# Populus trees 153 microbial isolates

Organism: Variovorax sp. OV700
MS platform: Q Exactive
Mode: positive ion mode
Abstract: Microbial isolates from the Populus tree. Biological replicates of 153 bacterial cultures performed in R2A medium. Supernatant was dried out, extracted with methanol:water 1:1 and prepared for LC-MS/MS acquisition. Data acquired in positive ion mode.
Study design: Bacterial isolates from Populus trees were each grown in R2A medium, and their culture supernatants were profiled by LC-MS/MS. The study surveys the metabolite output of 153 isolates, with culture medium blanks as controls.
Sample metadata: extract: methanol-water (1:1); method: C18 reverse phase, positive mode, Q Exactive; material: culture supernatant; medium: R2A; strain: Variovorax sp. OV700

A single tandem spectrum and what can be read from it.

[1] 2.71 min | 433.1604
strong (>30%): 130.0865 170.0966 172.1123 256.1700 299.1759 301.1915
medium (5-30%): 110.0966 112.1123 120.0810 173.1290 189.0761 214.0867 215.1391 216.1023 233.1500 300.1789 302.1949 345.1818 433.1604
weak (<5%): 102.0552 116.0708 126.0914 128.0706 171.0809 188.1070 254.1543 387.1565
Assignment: Precursor ion composition C21H25N2O8+; no structure assigned.
Annotated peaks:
102.0552 = C4H8NO2+
110.0966 = C7H12N+
112.1123 = C7H14N+
116.0708 = C5H10NO2+
126.0914 = C7H12NO+
128.0706 = C6H10NO2+
130.0865 = C6H12NO2+
170.0966 = C12H12N+
171.0809 = C12H11O+
172.1123 = C12H14N+
173.1290 = C8H17N2O2+
188.1070 = C12H14NO+
189.0761 = C8H13O5+
214.0867 = C13H12NO2+
215.1391 = C10H19N2O3+
216.1023 = C13H14NO2+
254.1543 = C17H20NO+
256.1700 = C17H22NO+
299.1759 = C18H23N2O2+
301.1915 = C18H25N2O2+
345.1818 = C19H25N2O4+
387.1565 = C20H23N2O6+
433.1604 = C21H25N2O8+ (precursor)
